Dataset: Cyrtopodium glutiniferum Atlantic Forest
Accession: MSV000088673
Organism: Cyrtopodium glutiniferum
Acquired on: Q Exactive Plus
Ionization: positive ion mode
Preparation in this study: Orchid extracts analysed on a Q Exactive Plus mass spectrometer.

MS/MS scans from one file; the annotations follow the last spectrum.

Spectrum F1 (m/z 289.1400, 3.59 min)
# 50-100%
84.045 [C4H6NO+] / 129.067 [C5H9N2O2+] / 130.051 [C5H8NO3+]
# 15-50%
69.071 [C5H9+] / 83.061 [C4H7N2+] / 85.029 [C4H5O2+] / 102.056 [C4H8NO2+] / 107.050 [C7H7O+] / 125.061 [C7H9O2+] / 126.055 [C6H8NO2+] / 127.040 [C6H7O3+] / 142.087 [C7H12NO2+] / 143.071 [C7H11O3+] / 147.077 [C5H11N2O3+] / 160.097 [C7H14NO3+] / 253.119 [C12H17N2O4+ (2 H2O lost)] / 272.114 [C12H18NO6+ (NH3 lost)] / 272.151
# 4-15%
101.072 [C4H9N2O+] / 138.055 [C7H8NO2+] / 144.102 [C7H14NO2+] / 271.130 [C12H19N2O5+ (H2O lost)]
Spectrum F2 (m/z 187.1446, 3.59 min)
# 50-100%
86.097 [C5H12N+] / 128.108 [C7H14NO+ (C2H5NO lost)] / 145.134 [C7H17N2O+ (C2H2O lost)]
# 15-50%
69.034 [C4H5O+] / 81.034 [C5H5O+] / 85.029 [C4H5O2+] / 187.144 [C9H19N2O2+ precursor]
# 4-15%
60.045 [C2H6NO+] / 69.071 [C5H9+] / 70.066 [C4H8N+] / 72.045 [C3H6NO+] / 83.050 [C5H7O+] / 87.101 / 97.029 [C5H5O2+ (C4H14N2 lost)] / 99.045 [C5H7O2+ (C4H12N2 lost)] / 109.029 / 111.081 [C7H11O+ (C2H8N2O lost)] / 127.040 / 129.111 / 146.138 / 160.076 / 170.082
Spectrum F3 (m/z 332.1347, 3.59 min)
# 50-100%
85.029 [C4H5O2+] / 107.050 [C7H7O+]
# 15-50%
69.034 [C4H5O+] / 72.082 / 86.097 / 97.029 [C5H5O2+] / 98.985 / 127.039 [C6H7O3+] / 145.050 [C6H9O4+] / 153.055 [C8H9O3+] / 170.081 [C8H12NO3+] / 180.087 [C6H14NO5+] / 216.124 [C10H18NO4+] / 267.135 / 332.139 [C14H22NO8+ precursor]
# 4-15%
61.029 [C2H5O2+] / 137.060 [C8H9O2+] / 152.071 [C8H10NO2+] / 173.045 [C7H9O5+] / 174.048 / 176.989 / 219.066 [C12H11O4+]
Spectrum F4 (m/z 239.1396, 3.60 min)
# 50-100%
194.082 [C10H12NO3+ (C2H7N lost)] / 239.139 [C12H19N2O3+ precursor]
# 15-50%
80.050 [C5H6N+] / 89.060 / 98.097 [C6H12N+] / 100.113 [C6H14N+] / 136.113 [C9H14N+] / 137.060 [C8H9O2+] / 166.087 [C9H12NO2+ (C3H7NO lost)] / 193.134 [C11H17N2O+ (CH2O2 lost)] / 211.145 [C11H19N2O2+ (CO lost)] / 222.078
# 4-15%
70.066 [C4H8N+] / 81.034 [C5H5O+] / 96.045 [C5H6NO+] / 97.029 [C5H5O2+] / 133.087 / 134.097 [C9H12N+] / 148.077 [C9H10NO+ (C3H9NO2 lost)] / 152.071 [C8H10NO2+ (C4H9NO lost)] / 176.071 [C10H10NO2+ (C2H9NO lost)] / 212.129 [C11H18NO3+ (HCN lost)]
Spectrum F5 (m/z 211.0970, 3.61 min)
# 50-100%
137.060 [C8H9O2+ (C3H6O2 lost)]
# 15-50%
194.082
# 4-15%
81.034 [C5H5O+] / 91.055 [C7H7+] / 98.061 / 125.097 [C8H13O+ (C3H2O3 lost)] / 126.056 / 138.064 / 138.092 / 147.045 [C9H7O2+ (C2H8O2 lost)] / 148.076 / 151.076 [C9H11O2+ (C2H4O2 lost)] / 151.123 / 152.071 / 166.087 / 179.071 [C10H11O3+ (CH4O lost)] / 211.096 [C11H15O4+ precursor]
Spectrum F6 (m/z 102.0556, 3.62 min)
# 50-100%
60.045 [C2H6NO+ (C2H2O lost)] / 102.056 [C4H8NO2+ precursor]
# 15-50%
56.050 [C3H6N+ (CH2O2 lost)] / 84.082 / 85.029 [C4H5O2+ (NH3 lost)]
# 4-15%
57.034 [C3H5O+ (CH3NO lost)] / 57.071 / 58.066 [C3H8N+ (CO2 lost)] / 59.050 [C3H7O+ (HNCO lost)] / 67.055 / 74.061 [C3H8NO+ (CO lost)] / 74.097 / 84.045 [C4H6NO+ (H2O lost)] / 84.960 / 85.066 / 86.061 / 86.097 / 87.069
Spectrum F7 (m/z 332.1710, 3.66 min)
# 50-100%
85.029 [C4H5O2+] / 107.050 [C7H7O+] / 170.082 [C8H12NO3+]
# 15-50%
86.097 / 97.029 [C5H5O2+] / 98.985 / 124.076 / 127.040 [C6H7O3+] / 145.050 [C6H9O4+] / 148.112 / 152.071 [C8H10NO2+] / 180.087 [C6H14NO5+] / 267.135 / 315.133 / 332.170 [C15H26NO7+ precursor]
# 4-15%
69.034 [C4H5O+] / 81.034 [C5H5O+] / 81.071 [C6H9+] / 84.081 / 137.060 [C8H9O2+] / 153.055 [C8H9O3+] / 171.085
Spectrum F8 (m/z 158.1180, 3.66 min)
# 50-100%
86.061 [C4H8NO+ (C4H8O lost)] / 87.069 / 98.097 [C6H12N+ (C2H4O2 lost)] / 158.118 [C8H16NO2+ precursor]
# 15-50%
70.066 [C4H8N+ (C4H8O2 lost)] / 71.050 [C4H7O+ (C4H9NO lost)] / 140.107 [C8H14NO+ (H2O lost)]
# 4-15%
72.045 [C3H6NO+ (C5H10O lost)] / 72.082 [C4H10N+ (C4H6O2 lost)] / 81.071 [C6H9+ (C2H7NO2 lost)] / 84.082 [C5H10N+ (C3H6O2 lost)] / 88.076 [C4H10NO+ (C4H6O lost)] / 95.050 [C6H7O+ (C2H9NO lost)] / 96.081 [C6H10N+ (C2H6O2 lost)] / 98.061 [C5H8NO+ (C3H8O lost)] / 99.100 / 112.076 [C6H10NO+ (C2H6O lost)] / 112.113 [C7H14N+ (CH2O2 lost)] / 122.097 [C8H12N+ (2 H2O lost)] / 131.086 / 140.071 / 141.111
Spectrum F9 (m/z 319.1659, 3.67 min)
# 50-100%
70.066 [C4H8N+] / 107.050 [C7H7O+] / 213.124 [C10H17N2O3+] / 319.166 [C17H23N2O4+ precursor]
# 15-50%
116.071 [C5H10NO2+]
# 4-15%
71.069 / 108.053 / 121.065 [C8H9O+] / 176.108 [C11H14NO+] / 200.092 [C9H14NO4+] / 202.072 / 214.127
Spectrum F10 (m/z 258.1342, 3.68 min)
# 50-100%
107.050 [C7H7O+] / 176.038 / 212.129 [C11H18NO3+ (CH2O2 lost)]
# 15-50%
70.066 [C4H8N+] / 75.027 / 130.050 [C5H8NO3+] / 152.107 [C9H14NO+] / 153.041 / 182.118 [C10H16NO2+ (C2H4O3 lost)] / 194.118 [C11H16NO2+ (CH2O2 + H2O lost)] / 202.074 / 213.133 / 258.133 [C12H20NO5+ precursor]
# 4-15%
84.045 [C4H6NO+] / 84.081 [C5H10N+] / 116.071 [C5H10NO2+] / 121.065 [C8H9O+] / 122.097 [C8H12N+] / 158.093 / 166.123 [C10H16NO+ (C2H4O4 lost)] / 240.124 [C12H18NO4+ (H2O lost)] / 241.095
Spectrum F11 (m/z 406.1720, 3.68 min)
# 50-100%
121.066 [C8H9O+] / 177.055 [C10H9O3+] / 209.081 [C11H13O4+]
# 15-50%
70.066 / 98.061 / 149.060 [C9H9O2+] / 178.058 / 210.084 / 213.124
# 4-15%
84.081 / 85.029 [C4H5O2+] / 86.097 / 107.050 [C7H7O+] / 116.071 / 126.056 / 180.087 [C6H14NO5+] / 310.177
Spectrum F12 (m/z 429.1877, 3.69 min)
# 50-100%
121.065 [C8H9O+]
# 15-50%
70.066 [C4H8N+] / 81.034 [C5H5O+] / 86.061 [C4H8NO+] / 97.029 [C5H5O2+] / 129.103 [C6H13N2O+] / 130.050 [C5H8NO3+] / 208.061 [C10H10NO4+] / 250.109 [C13H16NO4+] / 345.146 [C18H21N2O5+ (CH8O4 lost)] / 393.167 [C19H25N2O7+ (2 H2O lost)] / 394.170 / 411.178 [C19H27N2O8+ (H2O lost)] / 429.188 [C19H29N2O9+ precursor]
# 4-15%
72.082 [C4H10N+] / 84.045 [C4H6NO+] / 84.081 [C5H10N+] / 86.097 [C5H12N+] / 138.092 [C8H12NO+] / 194.082 [C10H12NO3+] / 206.118 [C12H16NO2+] / 238.071
Spectrum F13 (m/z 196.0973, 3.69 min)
# 50-100%
86.061 [C4H8NO+] / 168.103 [C9H14NO2+ (CO lost)] / 196.098 [C10H14NO3+ precursor]
# 15-50%
72.082 [C4H10N+] / 122.097 [C8H12N+ (C2H2O3 lost)] / 136.076 [C8H10NO+ (C2H4O2 lost)] / 140.071 [C7H10NO2+ (C3H4O lost)] / 150.092 [C9H12NO+ (CH2O2 lost)] / 154.087 [C8H12NO2+ (C2H2O lost)] / 162.092 / 178.087 [C10H12NO2+ (H2O lost)]
# 4-15%
80.050 [C5H6N+] / 83.050 [C5H7O+] / 84.045 [C4H6NO+] / 111.045 [C6H7O2+ (C4H7NO lost)] / 126.056 [C6H8NO2+ (C4H6O lost)] / 128.071 [C6H10NO2+ (C4H4O lost)] / 134.097 [C9H12N+ (CH2O3 lost)] / 137.060 [C8H9O2+ (C2H5NO lost)] / 169.107 / 179.119 / 180.102
Spectrum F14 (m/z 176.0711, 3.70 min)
# 50-100%
81.034 [C5H5O+ (C5H5NO lost)] / 176.071 [C10H10NO2+ precursor]
# 15-50%
108.045 [C6H6NO+ (C4H4O lost)] / 121.065 [C8H9O+ (C2HNO lost)] / 149.024
# 4-15%
74.061 / 80.050 [C5H6N+ (C5H4O2 lost)] / 82.037 / 93.071 [C7H9+ (C3HNO2 lost)] / 98.985 / 103.055 [C8H7+ (C2H3NO2 lost)] / 120.081 [C8H10N+ (C2O2 lost)] / 130.066 [C9H8N+ (CH2O2 lost)] / 134.061 [C8H8NO+ (C2H2O lost)] / 135.055 / 146.962 / 148.076 [C9H10NO+ (CO lost)] / 149.060 [C9H9O2+ (HCN lost)] / 149.071 / 158.060 [C10H8NO+ (H2O lost)] / 158.082 / 159.092
Spectrum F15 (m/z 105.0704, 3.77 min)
# 50-100%
105.071 [C8H9+ precursor]
# 15-50%
79.055 [C6H7+ (C2H2 lost)] / 103.055
# 0-4%
53.040 [C4H5+ (C4H4 lost)] / 60.045 / 80.058 / 95.050
Spectrum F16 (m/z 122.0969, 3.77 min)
# 50-100%
105.070 [C8H9+ (NH3 lost)]
# 4-15%
106.074
Spectrum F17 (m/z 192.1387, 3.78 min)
# 50-100%
107.050 [C7H7O+ (C5H11N lost)] / 192.139 [C12H18NO+ precursor]
# 15-50%
86.097 [C5H12N+] / 98.061 [C5H8NO+ (C7H10 lost)] / 105.071 [C8H9+ (C4H9NO lost)] / 133.065 [C9H9O+ (C3H9N lost)]
# 4-15%
58.066 [C3H8N+] / 80.050 [C5H6N+] / 81.034 [C5H5O+] / 86.061 [C4H8NO+] / 96.045 [C5H6NO+ (C7H12 lost)] / 108.045 [C6H6NO+ (C6H12 lost)] / 108.053 / 119.050 [C8H7O+ (C4H11N lost)] / 123.045 / 126.055 / 134.068 / 147.092 / 164.071 / 165.055 / 174.056 / 175.087
Spectrum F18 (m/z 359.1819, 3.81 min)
# 50-100%
85.029 [C4H5O2+] / 134.097 [C9H12N+] / 163.061 [C6H11O5+] / 191.119 [C11H15N2O+] / 359.182 [C16H27N2O7+ precursor]
# 15-50%
70.066 [C4H8N+] / 72.082 [C4H10N+] / 84.082 [C5H10N+] / 86.097 [C5H12N+] / 107.050 [C7H7O+] / 127.040 [C6H7O3+] / 137.060 [C8H9O2+] / 145.050 [C6H9O4+] / 184.098 [C9H14NO3+] / 325.113
# 4-15%
69.034 [C4H5O+] / 97.029 [C5H5O2+] / 129.103 [C6H13N2O+] / 209.129 [C11H17N2O2+] / 315.106 / 323.160 / 341.172 [C16H25N2O6+ (H2O lost)]
Spectrum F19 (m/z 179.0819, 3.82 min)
# 50-100%
108.045 [C6H6NO+ (C3H5NO lost)] / 134.061 [C8H8NO+ (CH3NO lost)]
# 15-50%
55.019 [C3H3O+] / 106.066 [C7H8N+ (C2H3NO2 lost)] / 162.055 [C9H8NO2+ (NH3 lost)]
# 4-15%
72.045 [C3H6NO+] / 79.055 [C6H7+] / 80.050 [C5H6N+ (C4H5NO2 lost)] / 85.029 [C4H5O2+ (C5H6N2 lost)] / 109.048 / 122.061 [C7H8NO+ (C2H3NO lost)] / 127.039 / 135.064 / 136.076 [C8H10NO+ (HNCO lost)] / 149.024 / 150.056 [C8H8NO2+ (CH3N lost)] / 151.087 [C8H11N2O+ (CO lost)] / 152.071 [C8H10NO2+ (HCN lost)] / 179.082 [C9H11N2O2+ precursor]
Spectrum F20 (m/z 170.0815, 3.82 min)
# 50-100%
72.045 [C3H6NO+ (C5H6O2 lost)] / 89.072 / 110.061 [C6H8NO+ (C2H4O2 lost)] / 124.076 [C7H10NO+ (CH2O2 lost)] / 152.071 [C8H10NO2+ (H2O lost)] / 170.082 [C8H12NO3+ precursor]
# 15-50%
81.071 [C6H9+ (C2H3NO3 lost)] / 83.086 [C6H11+ (C2HNO3 lost)] / 96.082 [C6H10N+ (C2H2O3 lost)] / 139.038
# 4-15%
79.055 [C6H7+ (C2H5NO3 lost)] / 83.050 [C5H7O+ (C3H5NO2 lost)] / 106.066 [C7H8N+ (CH2O2 + H2O lost)] / 107.050 [C7H7O+ (CH5NO2 lost)] / 111.045 [C6H7O2+ (C2H5NO lost)] / 111.056 / 111.064 / 111.081 [C7H11O+ (CHNO2 lost)] / 125.060 [C7H9O2+ (CH3NO lost)] / 125.080 / 134.061 [C8H8NO+ (2 H2O lost)] / 153.066
Spectrum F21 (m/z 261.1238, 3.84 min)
# 50-100%
244.097 [C14H14NO3+ (NH3 lost)] / 261.124 [C14H17N2O3+ precursor]
# 15-50%
190.087 [C11H12NO2+ (C3H5NO lost)] / 216.102 [C13H14NO2+ (CH3NO lost)] / 245.101
# 4-15%
84.045 [C4H6NO+] / 86.097 [C5H12N+] / 179.119 [C10H15N2O+ (C4H2O2 lost)] / 184.076 [C12H10NO+ (C2H7NO2 lost)] / 186.092 [C12H12NO+ (C2H5NO2 lost)] / 191.090 / 198.092 [C13H12NO+ (CH5NO2 lost)] / 212.072 [C13H10NO2+ (CH7NO lost)] / 214.087 [C13H12NO2+ (CH5NO lost)] / 226.087 [C14H12NO2+ (H2O + NH3 lost)] / 243.113 [C14H15N2O2+ (H2O lost)] / 243.135
Spectrum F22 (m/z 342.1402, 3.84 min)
# 50-100%
85.029 [C4H5O2+] / 110.072 / 163.061 [C6H11O5+]
# 15-50%
70.066 / 84.081 / 86.097 / 116.071 / 117.091 [C6H13O2+] / 121.065 [C8H9O+] / 127.039 [C6H7O3+] / 127.076 [C7H11O2+] / 145.050 [C6H9O4+] / 177.033 / 228.135 / 324.145
# 4-15%
69.034 [C4H5O+] / 91.040 [C3H7O3+] / 97.029 [C5H5O2+] / 107.050 [C7H7O+] / 219.077 / 296.150 / 325.113
Spectrum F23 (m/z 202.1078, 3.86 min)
# 50-100%
72.045 [C3H6NO+] / 202.108 [C9H16NO4+ precursor]
# 15-50%
60.082 [C3H10N+] / 70.066 [C4H8N+] / 86.097 [C5H12N+] / 96.081 [C6H10N+] / 97.029 [C5H5O2+] / 112.076 [C6H10NO+ (C3H6O3 lost)] / 114.056 [C5H8NO2+ (C4H8O2 lost)] / 125.024 [C6H5O3+ (C3H11NO lost)] / 138.128 / 156.102 [C8H14NO2+ (CH2O2 lost)] / 171.044 / 184.098 [C9H14NO3+ (H2O lost)] / 184.134
# 4-15%
84.082 [C5H10N+] / 95.050 [C6H7O+] / 132.102 [C6H14NO2+ (C3H2O2 lost)] / 139.076 [C8H11O2+ (CH5NO2 lost)] / 142.087 [C7H12NO2+ (C2H4O2 lost)] / 143.049 / 185.071
Spectrum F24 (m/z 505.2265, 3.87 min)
# 50-100%
60.045 [C2H6NO+] / 86.097 [C5H12N+] / 127.051 [C5H7N2O2+] / 157.061 [C6H9N2O3+] / 175.072 [C6H11N2O4+] / 203.067 [C7H11N2O5+] / 505.228 [C19H33N6O10+ precursor]
# 15-50%
70.030 [C3H4NO+] / 87.056 [C3H7N2O+] / 88.040 [C3H6NO2+] / 115.051 [C4H7N2O2+] / 131.082 [C5H11N2O2+] / 172.072 [C6H10N3O3+] / 173.056 [C6H9N2O4+] / 183.114 [C9H15N2O2+] / 260.088 [C7H12N6O5+•] / 303.168 [C12H23N4O5+] / 374.132 [C13H20N5O8+] / 375.113 / 470.192 [C19H28N5O9+ (H2O + NH3 lost)] / 487.217 [C19H31N6O9+ (H2O lost)] / 488.201 [C19H30N5O10+ (NH3 lost)]
Spectrum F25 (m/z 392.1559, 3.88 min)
# 50-100%
85.029 [C4H5O2+] / 167.071 [C9H11O3+] / 213.077 [C10H13O5+]
# 15-50%
97.029 [C5H5O2+] / 107.050 [C7H7O+] / 127.040 [C6H7O3+] / 145.050 [C6H9O4+] / 149.024 [C8H5O3+] / 149.060 [C9H9O2+] / 150.027 / 153.055 [C8H9O3+] / 195.066 [C10H11O4+]
# 4-15%
69.034 [C4H5O+] / 81.034 [C5H5O+] / 109.030 [C6H5O2+] / 125.060 [C7H9O2+] / 135.045 [C8H7O2+] / 168.074 / 180.087 [C6H14NO5+] / 214.080 / 230.103 [C10H16NO5+] / 392.154 [C16H26NO10+ precursor]

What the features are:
F1 (289.1400): Likely formula C12H20N2O6 ([M+H]+, ion C12H21N2O6+). Class: Carboxylic acids and derivatives.
Structure candidates for C12H20N2O6 [M+H]+, most likely first: 7-[(4-amino-1-carboxy-4-oxobutyl)amino]-7-oxoheptanoic acid, NC(=O)CCC(NC(=O)CCCCCC(=O)O)C(=O)O (in silico): 0.12; other: 0.88
F2 (187.1446): Likely formula C9H18N2O2 ([M+H]+, ion C9H19N2O2+). Class: Carboxylic acids and derivatives.
Structure candidates for C9H18N2O2 [M+H]+, most likely first: N-(5-acetamidopentyl)acetamide, CC(=O)NCCCCCNC(C)=O: 0.30; other: 0.70
F3 (332.1347): Ion formula C14H22NO8+; adduct and structure open. Class: Organooxygen compounds.
F4 (239.1396): Tentative composition C12H19N2O3+.
F5 (211.0970): Likely formula C11H14O4 ([M+H]+, ion C11H15O4+). Confidence 0.94.
Structure candidates for C11H14O4 [M+H]+, most likely first: COC(=O)CCc1ccc(O)c(OC)c1: 0.14; other: 0.86
F6 (102.0556): Ion formula C4H8NO2+; adduct and structure open. Confidence 0.99.
F7 (332.1710): Ion formula C15H26NO7+; adduct and structure open. Confidence 0.99.
F8 (158.1180): Likely formula C8H15NO2 ([M+H]+, ion C8H16NO2+). Confidence 0.74.
F9 (319.1659): Likely formula C17H22N2O4 ([M+H]+, ion C17H23N2O4+). Class: Carboxylic acids and derivatives.
F10 (258.1342): Likely formula C12H19NO5 ([M+H]+, ion C12H20NO5+). Confidence 0.91.
Structure candidates for C12H19NO5 [M+H]+, most likely first: 2-(cyclohexanecarbonylamino)pentanedioic acid, O=C(O)CCC(NC(=O)C1CCCCC1)C(=O)O: 0.12; other: 0.88
F11 (406.1720): Ion formula C17H28NO10+; adduct and structure open.
F12 (429.1877): Likely formula C19H28N2O9 ([M+H]+, ion C19H29N2O9+).
F13 (196.0973): Ion formula C10H14NO3+; adduct and structure open. Confidence 1.00.
F14 (176.0711): Ion formula C10H10NO2+; adduct and structure open. Confidence 0.99.
F15 (105.0704): Ion formula C8H9+; adduct and structure open. Possibly formed in the source. Confidence 1.00.
F16 (122.0969): Ion formula C8H12N+; adduct and structure open. Class: Benzene and substituted derivatives. Confidence 1.00.
F17 (192.1387): Ion formula C12H18NO+; adduct and structure open. Confidence 0.98.
F18 (359.1819): Likely formula C16H26N2O7 ([M+H]+, ion C16H27N2O7+).
F19 (179.0819): Ion formula C9H11N2O2+; adduct and structure open. Confidence 0.99.
F20 (170.0815): Ion formula C8H12NO3+; adduct and structure open.
F21 (261.1238): Ion formula C14H17N2O3+; adduct and structure open.
F22 (342.1402): Ion formula C12H24NO10+; adduct and structure open. Confidence 0.99.
F23 (202.1078): Ion formula C9H16NO4+; adduct and structure open.
F24 (505.2265): Likely formula C19H32N6O10 ([M+H]+, ion C19H33N6O10+). Class: Polypeptides.
F25 (392.1559): Ion formula C16H26NO10+; adduct and structure open. Confidence 1.00.
